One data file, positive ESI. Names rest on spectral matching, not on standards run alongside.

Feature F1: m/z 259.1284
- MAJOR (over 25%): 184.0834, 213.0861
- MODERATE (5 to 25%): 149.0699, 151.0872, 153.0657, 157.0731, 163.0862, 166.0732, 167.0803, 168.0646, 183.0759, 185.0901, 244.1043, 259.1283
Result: Likely formula C11H18N2O5 ([M+H]+, ion C11H19N2O5+). Estimated probability 0.95. Retention 46 s.
Peak formulas, by exact mass: m/z 149.0699 C8H9N2O+ (C3H10O4 lost); m/z 153.0657 C7H9N2O2+ (C4H10O3 lost); m/z 163.0862 C9H11N2O+ (C2H8O4 lost); m/z 166.0732 C8H10N2O2+•; m/z 167.0803 C8H11N2O2+ (C3H8O3 lost); m/z 168.0646 C8H10NO3+ (C3H9NO2 lost); m/z 183.0759 C8H11N2O3+ (C3H8O2 lost); m/z 184.0834 C8H12N2O3+•; m/z 213.0861 C9H13N2O4+ (C2H6O lost); m/z 244.1043 C10H16N2O5+•; m/z 259.1283 precursor

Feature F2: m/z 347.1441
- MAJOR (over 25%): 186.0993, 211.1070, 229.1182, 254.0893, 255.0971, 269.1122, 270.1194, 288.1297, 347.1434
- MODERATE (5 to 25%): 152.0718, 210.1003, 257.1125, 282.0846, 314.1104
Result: Likely formula C14H22N2O8 ([M+H]+, ion C14H23N2O8+). Likely class: Carboxylic acids and derivatives. Estimated probability 0.97. Retention 53 s.
Peak formulas, by exact mass: m/z 210.1003 C10H14N2O3+•; m/z 211.1070 C10H15N2O3+ (C4H8O5 lost); m/z 229.1182 C10H17N2O4+ (C4H6O4 lost); m/z 254.0893 C11H14N2O5+•; m/z 255.0971 C11H15N2O5+ (C3H8O3 lost); m/z 257.1125 C11H17N2O5+ (C3H6O3 lost); m/z 269.1122 C12H17N2O5+ (C2H6O3 lost); m/z 270.1194 C12H18N2O5+•; m/z 282.0846 C12H14N2O6+•; m/z 288.1297 C12H20N2O6+•; m/z 314.1104 C13H18N2O7+•; m/z 347.1434 precursor

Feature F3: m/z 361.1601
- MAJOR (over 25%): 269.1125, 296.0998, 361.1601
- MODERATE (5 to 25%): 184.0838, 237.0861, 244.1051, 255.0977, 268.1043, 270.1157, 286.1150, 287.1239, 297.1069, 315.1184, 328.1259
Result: Likely formula C15H24N2O8 ([M+H]+, ion C15H25N2O8+). Estimated probability 0.95. Retention 67 s.
Peak formulas, by exact mass: m/z 184.0838 C8H12N2O3+•; m/z 244.1051 C10H16N2O5+•; m/z 255.0977 C11H15N2O5+ (C4H10O3 lost); m/z 268.1043 C12H16N2O5+•; m/z 269.1125 C12H17N2O5+ (C3H8O3 lost); m/z 287.1239 C12H19N2O6+ (C3H6O2 lost); m/z 296.0998 C13H16N2O6+•; m/z 297.1069 C13H17N2O6+ (C2H8O2 lost); m/z 315.1184 C13H19N2O7+ (C2H6O lost); m/z 328.1259 C14H20N2O7+•; m/z 361.1601 precursor

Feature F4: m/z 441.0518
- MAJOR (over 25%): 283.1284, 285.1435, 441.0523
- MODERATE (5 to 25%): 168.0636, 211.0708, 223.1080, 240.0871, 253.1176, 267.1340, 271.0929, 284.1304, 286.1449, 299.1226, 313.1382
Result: No annotation. Retention 121 s.

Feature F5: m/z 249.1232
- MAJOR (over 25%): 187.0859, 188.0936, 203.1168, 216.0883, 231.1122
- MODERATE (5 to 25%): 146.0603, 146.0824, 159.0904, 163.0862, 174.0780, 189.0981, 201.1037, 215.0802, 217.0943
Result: Likely formula C13H16N2O3 ([M+H]+, ion C13H17N2O3+). Estimated probability 0.97. Retention 125 s.
Peak formulas, by exact mass: m/z 146.0603 C9H8NO+ (C4H9NO2 lost); m/z 159.0904 C10H11N2+ (C3H6O3 lost); m/z 163.0862 C9H11N2O+ (C4H6O2 lost); m/z 174.0780 C10H10N2O+•; m/z 187.0859 C11H11N2O+ (C2H6O2 lost); m/z 188.0936 C11H12N2O+•; m/z 203.1168 C12H15N2O+ (CH2O2 lost); m/z 215.0802 C12H11N2O2+ (CH6O lost); m/z 216.0883 C12H12N2O2+•; m/z 231.1122 C13H15N2O2+ (H2O lost)
Candidates for C13H16N2O3 [M+H]+, with the chance of each: 0.18 Cc1c(CO)c2c(n1C)C(=O)C=C(N(C)C)C2=O; 0.82 something else

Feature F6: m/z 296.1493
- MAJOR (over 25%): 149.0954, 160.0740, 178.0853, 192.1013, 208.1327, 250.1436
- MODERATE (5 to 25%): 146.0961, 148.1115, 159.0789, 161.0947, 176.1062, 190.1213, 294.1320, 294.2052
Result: Likely formula C15H21NO5 ([M+H]+, ion C15H22NO5+). Estimated probability 0.92. Retention 147 s.
Peak formulas, by exact mass: m/z 146.0961 C10H12N+ (C5H10O5 lost); m/z 148.1115 C10H14N+ (C5H8O5 lost); m/z 149.0954 C10H13O+ (C5H9NO4 lost); m/z 161.0947 C11H13O+ (C4H9NO4 lost); m/z 176.1062 C11H14NO+ (C4H8O4 lost); m/z 178.0853 C10H12NO2+ (C5H10O3 lost); m/z 190.1213 C12H16NO+ (C3H6O4 lost); m/z 192.1013 C11H14NO2+ (C4H8O3 lost); m/z 208.1327 C12H18NO2+ (C3H4O3 lost); m/z 250.1436 C14H20NO3+ (CH2O2 lost)

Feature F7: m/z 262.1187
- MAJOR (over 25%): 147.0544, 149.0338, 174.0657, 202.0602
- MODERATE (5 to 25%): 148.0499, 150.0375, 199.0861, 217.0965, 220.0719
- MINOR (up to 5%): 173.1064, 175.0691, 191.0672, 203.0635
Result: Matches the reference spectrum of Imazapyr. Formula C13H15N3O3, ion [M+H]+, structure CC(C)C1(C)N=C(c2ncccc2C(=O)O)NC1=O. No standard was run, so an isomer is possible. Retention 188 s.
Peak formulas, by exact mass: m/z 147.0544 C8H7N2O+ (C5H9NO2 lost); m/z 148.0499 C7H6N3O+ (C6H10O2 lost); m/z 149.0338 C7H5N2O2+ (C6H11NO lost); m/z 173.1064 C11H13N2+ (C2H3NO3 lost); m/z 174.0657 C9H8N3O+ (C4H8O2 lost); m/z 199.0861 C12H11N2O+ (CH5NO2 lost); m/z 202.0602 C10H8N3O2+ (C3H8O lost); m/z 217.0965 C12H13N2O2+ (CH3NO lost); m/z 220.0719 C10H10N3O3+ (C3H6 lost)

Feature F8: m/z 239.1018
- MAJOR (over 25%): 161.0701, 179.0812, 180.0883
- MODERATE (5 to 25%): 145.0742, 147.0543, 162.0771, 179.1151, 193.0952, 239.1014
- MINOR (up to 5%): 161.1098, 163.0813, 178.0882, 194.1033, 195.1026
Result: Likely formula C11H14N2O4 ([M+H]+, ion C11H15N2O4+). Estimated probability 0.91. Retention 195 s.
Peak formulas, by exact mass: m/z 147.0543 C8H7N2O+ (C3H8O3 lost); m/z 161.0701 C9H9N2O+ (C2H6O3 lost); m/z 179.0812 C9H11N2O2+ (C2H4O2 lost); m/z 180.0883 C9H12N2O2+•; m/z 239.1014 precursor

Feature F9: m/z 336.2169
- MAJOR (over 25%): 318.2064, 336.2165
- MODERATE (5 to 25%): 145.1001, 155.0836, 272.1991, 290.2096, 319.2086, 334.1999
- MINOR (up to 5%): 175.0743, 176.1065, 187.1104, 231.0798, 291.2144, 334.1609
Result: The ion is C19H30NO4+. Estimated probability 0.98. Retention 198 s.
Peak formulas, by exact mass: m/z 145.1001 C11H13+ (C8H17NO4 lost); m/z 175.0743 C11H11O2+ (C8H19NO2 lost); m/z 176.1065 C11H14NO+ (C8H16O3 lost); m/z 187.1104 C13H15O+ (C6H15NO3 lost); m/z 272.1991 C18H26NO+ (CH2O2 + H2O lost); m/z 290.2096 C18H28NO2+ (CH2O2 lost); m/z 318.2064 C19H28NO3+ (H2O lost); m/z 336.2165 precursor

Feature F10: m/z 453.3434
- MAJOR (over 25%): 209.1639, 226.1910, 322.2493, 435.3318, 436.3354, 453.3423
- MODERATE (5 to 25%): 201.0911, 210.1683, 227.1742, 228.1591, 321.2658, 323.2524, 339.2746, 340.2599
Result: The ion is C24H45N4O4+. Estimated probability 0.98. Retention 202 s.
Peak formulas, by exact mass: m/z 201.0911 C13H13O2+; m/z 209.1639 C12H21N2O+; m/z 226.1910 C12H24N3O+; m/z 227.1742 C12H23N2O2+; m/z 228.1591 C12H22NO3+; m/z 339.2746 C18H35N4O2+ (C6H10O2 lost); m/z 435.3318 C24H43N4O3+ (H2O lost); m/z 453.3423 precursor

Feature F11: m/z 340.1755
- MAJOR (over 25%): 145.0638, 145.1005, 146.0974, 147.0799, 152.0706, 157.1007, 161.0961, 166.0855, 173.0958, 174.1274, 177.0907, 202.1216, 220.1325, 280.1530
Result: Likely formula C17H25NO6 ([M+H]+, ion C17H26NO6+). Likely class: Carboxylic acids and derivatives. Estimated probability 0.92. Retention 208 s.
Peak formulas, by exact mass: m/z 145.0638 C10H9O+ (C7H17NO5 lost); m/z 145.1005 C11H13+ (C6H13NO6 lost); m/z 147.0799 C10H11O+ (C7H15NO5 lost); m/z 152.0706 C8H10NO2+ (C9H16O4 lost); m/z 157.1007 C12H13+ (C5H13NO6 lost); m/z 161.0961 C11H13O+ (C6H13NO5 lost); m/z 166.0855 C9H12NO2+ (C8H14O4 lost); m/z 173.0958 C12H13O+ (C5H13NO5 lost); m/z 174.1274 C12H16N+ (C5H10O6 lost); m/z 177.0907 C11H13O2+ (C6H13NO4 lost); m/z 202.1216 C13H16NO+ (C4H10O5 lost); m/z 220.1325 C13H18NO2+ (C4H8O4 lost); m/z 280.1530 C15H22NO4+ (C2H4O2 lost)

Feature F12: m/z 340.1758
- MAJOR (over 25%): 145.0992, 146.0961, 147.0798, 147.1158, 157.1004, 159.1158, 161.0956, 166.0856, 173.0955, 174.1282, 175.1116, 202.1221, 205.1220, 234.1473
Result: Likely formula C17H25NO6 ([M+H]+, ion C17H26NO6+). Likely class: Carboxylic acids and derivatives. Estimated probability 0.94. Retention 244 s.
Peak formulas, by exact mass: m/z 146.0961 C10H12N+ (C7H14O6 lost); m/z 147.0798 C10H11O+ (C7H15NO5 lost); m/z 147.1158 C11H15+ (C6H11NO6 lost); m/z 157.1004 C12H13+ (C5H13NO6 lost); m/z 159.1158 C12H15+ (C5H11NO6 lost); m/z 161.0956 C11H13O+ (C6H13NO5 lost); m/z 166.0856 C9H12NO2+ (C8H14O4 lost); m/z 173.0955 C12H13O+ (C5H13NO5 lost); m/z 175.1116 C12H15O+ (C5H11NO5 lost); m/z 202.1221 C13H16NO+ (C4H10O5 lost); m/z 205.1220 C13H17O2+ (C4H9NO4 lost); m/z 234.1473 C14H20NO2+ (C3H6O4 lost)

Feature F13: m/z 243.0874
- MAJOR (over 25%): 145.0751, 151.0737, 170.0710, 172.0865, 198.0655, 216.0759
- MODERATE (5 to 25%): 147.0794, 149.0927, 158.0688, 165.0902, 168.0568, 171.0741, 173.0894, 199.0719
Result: C12H10N4O2, [M+H]+: lumichrome or an isomer (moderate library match). Cc1cc2nc3nc(O)nc(O)c3nc2cc1C. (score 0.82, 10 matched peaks). Retention 246 s.
Peak formulas, by exact mass: m/z 145.0751 C9H9N2+ (C3H2N2O2 lost); m/z 170.0710 C10H8N3+ (C2H3NO2 lost); m/z 172.0865 C10H10N3+ (C2HNO2 lost); m/z 198.0655 C11H8N3O+ (CH3NO lost); m/z 216.0759 C11H10N3O2+ (HCN lost)

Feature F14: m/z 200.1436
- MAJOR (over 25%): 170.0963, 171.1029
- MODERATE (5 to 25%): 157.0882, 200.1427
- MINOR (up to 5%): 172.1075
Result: Likely formula C14H17N ([M+H]+, ion C14H18N+). Likely class: Quinolines and derivatives. Estimated probability 0.98. Retention 253 s.
Peak formulas, by exact mass: m/z 157.0882 C11H11N+•; m/z 170.0963 C12H12N+ (C2H6 lost); m/z 171.1029 C12H13N+•; m/z 200.1427 precursor

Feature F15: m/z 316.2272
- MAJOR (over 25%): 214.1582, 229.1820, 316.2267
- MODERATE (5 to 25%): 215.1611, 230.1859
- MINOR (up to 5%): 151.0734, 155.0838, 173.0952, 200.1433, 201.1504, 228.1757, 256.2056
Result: The ion is C20H30NO2+. Estimated probability 0.99. Retention 268 s.
Peak formulas, by exact mass: m/z 200.1433 C14H18N+ (C6H12O2 lost); m/z 214.1582 C15H20N+ (C5H10O2 lost); m/z 229.1820 C16H23N+•; m/z 256.2056 C18H26N+ (C2H4O2 lost); m/z 316.2267 precursor

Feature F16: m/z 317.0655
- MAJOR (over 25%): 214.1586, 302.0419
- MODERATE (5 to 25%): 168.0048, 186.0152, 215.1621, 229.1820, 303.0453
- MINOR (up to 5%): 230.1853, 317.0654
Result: The ion is C16H13O7+. Likely class: Flavonoids. Estimated probability 1.00. Retention 304 s.
Peak formulas, by exact mass: m/z 168.0048 C7H4O5+•; m/z 302.0419 C15H10O7+•; m/z 317.0654 precursor

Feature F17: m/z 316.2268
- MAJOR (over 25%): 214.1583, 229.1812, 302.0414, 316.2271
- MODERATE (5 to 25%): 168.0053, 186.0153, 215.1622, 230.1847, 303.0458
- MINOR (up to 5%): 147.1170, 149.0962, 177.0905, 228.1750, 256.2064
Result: Unknown. Retention 307 s.

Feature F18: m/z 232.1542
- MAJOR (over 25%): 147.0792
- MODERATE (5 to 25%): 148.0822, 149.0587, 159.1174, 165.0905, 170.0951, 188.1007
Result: The ion is C11H22NO4+. Estimated probability 0.99. Retention 339 s.
Peak formulas, by exact mass: m/z 147.0792 C10H11O+ (CH11NO3 lost); m/z 165.0905 C10H13O2+ (CH9NO2 lost)

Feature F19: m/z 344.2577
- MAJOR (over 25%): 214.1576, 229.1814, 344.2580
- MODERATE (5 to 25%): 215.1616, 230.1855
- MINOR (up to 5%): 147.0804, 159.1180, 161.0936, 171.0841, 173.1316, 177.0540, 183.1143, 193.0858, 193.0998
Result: The ion is C22H34NO2+. Estimated probability 0.96. Retention 368 s.
Peak formulas, by exact mass: m/z 147.0804 C10H11O+ (C12H23NO lost); m/z 173.1316 C13H17+ (C9H17NO2 lost); m/z 214.1576 C15H20N+ (C7H14O2 lost); m/z 229.1814 C16H23N+•; m/z 344.2580 precursor

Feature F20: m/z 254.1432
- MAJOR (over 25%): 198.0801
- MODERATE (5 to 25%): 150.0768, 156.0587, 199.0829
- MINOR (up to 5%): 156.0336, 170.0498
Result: Putatively Irgarol (C11H19N5S, [M+H]+): CSc1nc(NC2CC2)nc(NC(C)(C)C)n1. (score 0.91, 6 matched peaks). Retention 403 s.
Peak formulas, by exact mass: m/z 150.0768 C6H8N5+ (C5H12S lost); m/z 156.0587 C6H10N3S+ (C5H10N2 lost); m/z 170.0498 C5H8N5S+ (C6H12 lost); m/z 198.0801 C7H12N5S+ from *Nc1nc(NC2CC2)nc(SC)n1

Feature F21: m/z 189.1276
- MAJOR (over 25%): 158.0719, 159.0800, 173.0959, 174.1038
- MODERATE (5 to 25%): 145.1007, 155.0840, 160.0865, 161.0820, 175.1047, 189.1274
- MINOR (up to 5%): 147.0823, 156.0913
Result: The ion is C13H17O+. Estimated probability 0.96. Retention 406 s.
Peak formulas, by exact mass: m/z 145.1007 C11H13+ (C2H4O lost); m/z 159.0800 C11H11O+ (C2H6 lost); m/z 173.0959 C12H13O+ (CH4 lost); m/z 174.1038 C12H14O+•; m/z 189.1274 precursor

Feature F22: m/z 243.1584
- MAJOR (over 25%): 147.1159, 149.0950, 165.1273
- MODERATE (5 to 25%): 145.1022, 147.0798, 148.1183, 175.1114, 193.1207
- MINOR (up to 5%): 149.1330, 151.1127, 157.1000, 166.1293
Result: Likely formula C13H22O4 ([M+H]+, ion C13H23O4+). Estimated probability 0.94. Retention 424 s.
Peak formulas, by exact mass: m/z 147.0798 C10H11O+ (C3H12O3 lost); m/z 147.1159 C11H15+ (C2H8O4 lost); m/z 149.0950 C10H13O+ (C3H10O3 lost); m/z 157.1000 C12H13+ (CH10O4 lost); m/z 165.1273 C11H17O+ (C2H6O3 lost); m/z 175.1114 C12H15O+ (CH8O3 lost); m/z 193.1207 C12H17O2+ (CH6O2 lost)

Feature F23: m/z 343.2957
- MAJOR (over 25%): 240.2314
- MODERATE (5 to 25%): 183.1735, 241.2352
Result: The ion is C19H39N2O3+. Estimated probability 1.00. Retention 441 s.
Peak formulas, by exact mass: m/z 183.1735 C12H23O+ (C7H16N2O2 lost); m/z 240.2314 C15H30NO+ (C4H9NO2 lost)

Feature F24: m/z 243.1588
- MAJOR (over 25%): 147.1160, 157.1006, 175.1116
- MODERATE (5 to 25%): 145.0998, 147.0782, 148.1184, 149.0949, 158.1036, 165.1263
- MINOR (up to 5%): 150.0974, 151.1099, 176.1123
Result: Likely formula C13H22O4 ([M+H]+, ion C13H23O4+). Estimated probability 0.94. Retention 454 s.
Peak formulas, by exact mass: m/z 145.0998 C11H13+ (C2H10O4 lost); m/z 147.1160 C11H15+ (C2H8O4 lost); m/z 149.0949 C10H13O+ (C3H10O3 lost); m/z 157.1006 C12H13+ (CH10O4 lost); m/z 165.1263 C11H17O+ (C2H6O3 lost); m/z 175.1116 C12H15O+ (CH8O3 lost)

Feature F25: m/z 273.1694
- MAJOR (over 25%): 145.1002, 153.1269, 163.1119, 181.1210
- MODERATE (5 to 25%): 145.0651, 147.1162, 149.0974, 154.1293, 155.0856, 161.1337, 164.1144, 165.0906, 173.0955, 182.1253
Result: Likely formula C14H24O5 ([M+H]+, ion C14H25O5+). Estimated probability 0.99. Retention 468 s.
Peak formulas, by exact mass: m/z 145.0651 C10H9O+ (C4H16O4 lost); m/z 145.1002 C11H13+ (C3H12O5 lost); m/z 147.1162 C11H15+ (C3H10O5 lost); m/z 153.1269 C10H17O+ (C4H8O4 lost); m/z 155.0856 C12H11+ (C2H14O5 lost); m/z 163.1119 C11H15O+ (C3H10O4 lost); m/z 173.0955 C12H13O+ (C2H12O4 lost); m/z 181.1210 C11H17O2+ (C3H8O3 lost)

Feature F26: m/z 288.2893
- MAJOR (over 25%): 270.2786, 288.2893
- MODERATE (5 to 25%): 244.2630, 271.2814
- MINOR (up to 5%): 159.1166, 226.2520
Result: The ion is C17H38NO2+. Estimated probability 1.00. Retention 479 s.
Peak formulas, by exact mass: m/z 226.2520 C15H32N+ (C2H6O2 lost); m/z 244.2630 C15H34NO+ (C2H4O lost); m/z 270.2786 C17H36NO+ (H2O lost); m/z 288.2893 precursor
Candidates for C17H37NO2 [M+H]+, with the chance of each: 0.34 1-[1-hydroxyethyl(tridecyl)amino]ethanol, CCCCCCCCCCCCCN(C(C)O)C(C)O; 0.66 something else

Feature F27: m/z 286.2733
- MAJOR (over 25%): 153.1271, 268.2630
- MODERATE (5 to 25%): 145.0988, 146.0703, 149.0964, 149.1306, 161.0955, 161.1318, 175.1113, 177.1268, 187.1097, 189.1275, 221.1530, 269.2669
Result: The ion is C17H36NO2+. Estimated probability 0.99. Retention 492 s.
Peak formulas, by exact mass: m/z 153.1271 C10H17O+ (C7H19NO lost); m/z 268.2630 C17H34NO+ (H2O lost)
Candidates for C17H35NO2 [M+H]+, with the chance of each: 0.05 3-dehydro-15-methylhexadecasphinganine, CC(C)CCCCCCCCCCCC(=O)C(N)CO; 0.95 something else

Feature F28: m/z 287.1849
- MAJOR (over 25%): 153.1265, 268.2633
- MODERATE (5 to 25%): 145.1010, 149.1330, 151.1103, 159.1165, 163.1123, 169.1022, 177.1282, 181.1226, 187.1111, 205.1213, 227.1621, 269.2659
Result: The ion is C15H27O5+. Another ion of the same compound would help confirm this. Estimated probability 0.95. Retention 493 s.
Peak formulas, by exact mass: m/z 145.1010 C11H13+ (C4H14O5 lost); m/z 151.1103 C10H15O+ (C5H12O4 lost); m/z 153.1265 C10H17O+ (C5H10O4 lost); m/z 159.1165 C12H15+ (C3H12O5 lost); m/z 181.1226 C11H17O2+ (C4H10O3 lost); m/z 187.1111 C13H15O+ (C2H12O4 lost); m/z 205.1213 C13H17O2+ (C2H10O3 lost)

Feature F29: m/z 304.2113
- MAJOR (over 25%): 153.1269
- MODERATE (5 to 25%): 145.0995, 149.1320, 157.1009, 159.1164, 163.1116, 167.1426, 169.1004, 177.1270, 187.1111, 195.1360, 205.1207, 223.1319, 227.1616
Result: Likely formula C15H26O5 ([M+NH4]+, ion C15H30NO5+). Estimated probability 0.94. Retention 493 s.
Peak formulas, by exact mass: m/z 149.1320 C11H17+ (C4H13NO5 lost); m/z 153.1269 C10H17O+ (C5H13NO4 lost); m/z 157.1009 C12H13+ (C3H17NO5 lost); m/z 159.1164 C12H15+ (C3H15NO5 lost); m/z 163.1116 C11H15O+ (C4H15NO4 lost); m/z 167.1426 C11H19O+ (C4H11NO4 lost); m/z 177.1270 C12H17O+ (C3H13NO4 lost); m/z 187.1111 C13H15O+ (C2H15NO4 lost); m/z 205.1207 C13H17O2+ (C2H13NO3 lost); m/z 223.1319 C13H19O3+ (C2H11NO2 lost)

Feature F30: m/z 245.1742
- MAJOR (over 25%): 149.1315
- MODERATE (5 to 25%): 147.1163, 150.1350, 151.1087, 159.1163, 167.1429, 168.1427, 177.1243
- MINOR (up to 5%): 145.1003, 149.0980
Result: Likely formula C13H24O4 ([M+H]+, ion C13H25O4+). Estimated probability 0.95. Retention 497 s.
Peak formulas, by exact mass: m/z 145.1003 C11H13+ (C2H12O4 lost); m/z 147.1163 C11H15+ (C2H10O4 lost); m/z 149.1315 C11H17+ (C2H8O4 lost); m/z 159.1163 C12H15+ (CH10O4 lost); m/z 167.1429 C11H19O+ (C2H6O3 lost)
Candidates for C13H24O4 [M+H]+, with the chance of each: 0.06 12-methoxy-12-oxododecanoic acid, COC(=O)CCCCCCCCCCC(=O)O; 0.04 Brassylic acid, O=C(O)CCCCCCCCCCCC(=O)O; 0.90 something else

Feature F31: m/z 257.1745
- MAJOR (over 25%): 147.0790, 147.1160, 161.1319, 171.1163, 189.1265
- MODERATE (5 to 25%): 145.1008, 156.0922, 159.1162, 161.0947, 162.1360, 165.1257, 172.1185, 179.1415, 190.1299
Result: Likely formula C14H24O4 ([M+H]+, ion C14H25O4+). Estimated probability 0.97. Retention 499 s.
Peak formulas, by exact mass: m/z 145.1008 C11H13+ (C3H12O4 lost); m/z 147.1160 C11H15+ (C3H10O4 lost); m/z 156.0922 C12H12+•; m/z 159.1162 C12H15+ (C2H10O4 lost); m/z 161.0947 C11H13O+ (C3H12O3 lost); m/z 161.1319 C12H17+ (C2H8O4 lost); m/z 171.1163 C13H15+ (CH10O4 lost); m/z 179.1415 C12H19O+ (C2H6O3 lost); m/z 189.1265 C13H17O+ (CH8O3 lost)

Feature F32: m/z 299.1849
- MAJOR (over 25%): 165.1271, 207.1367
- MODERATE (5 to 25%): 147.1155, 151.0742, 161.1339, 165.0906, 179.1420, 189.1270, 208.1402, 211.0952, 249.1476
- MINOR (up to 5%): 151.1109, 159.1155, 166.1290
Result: Likely formula C16H26O5 ([M+H]+, ion C16H27O5+). Estimated probability 0.98. Retention 501 s.
Peak formulas, by exact mass: m/z 147.1155 C11H15+ (C5H12O5 lost); m/z 151.0742 C9H11O2+ (C7H16O3 lost); m/z 151.1109 C10H15O+ (C6H12O4 lost); m/z 159.1155 C12H15+ (C4H12O5 lost); m/z 165.0906 C10H13O2+ (C6H14O3 lost); m/z 165.1271 C11H17O+ (C5H10O4 lost); m/z 179.1420 C12H19O+ (C4H8O4 lost); m/z 189.1270 C13H17O+ (C3H10O4 lost); m/z 207.1367 C13H19O2+ (C3H8O3 lost); m/z 211.0952 C11H15O4+ (C5H12O lost); m/z 249.1476 C15H21O3+ (CH6O2 lost)
Candidates for C16H26O5 [M+H]+, with the chance of each: 0.30 Artemether, COC1OC2OC3(C)CCC4C(C)CCC(C1C)C24OO3; 0.04 CCCCC(OC)C1(O)C(C)=C(C)C(=O)C1CC(=O)OC; 0.03 CCCCC1=CC2OC(C)(OC)C(C)(OC)OC2CC1=O; 0.63 something else

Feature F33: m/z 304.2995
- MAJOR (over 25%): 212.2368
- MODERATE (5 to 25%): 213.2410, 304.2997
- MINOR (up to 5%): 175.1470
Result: The ion is C21H38N+. Likely class: Benzene and substituted derivatives. Estimated probability 1.00. Retention 533 s.
Peak formulas, by exact mass: m/z 212.2368 C14H30N+ (C7H8 lost); m/z 304.2997 precursor

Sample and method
Organism or sample type: Synechococcus sp.
Mass spectrometer: maXis
Run details: material: seawater DOM plus 5 ug algae extract (low algae proportion); extract: PPL solid phase extract in 50% methanol; method: positive mode, MS2, maXis
Data set: DOM LCMS Interlab Ring Trial - Lab 10
Repository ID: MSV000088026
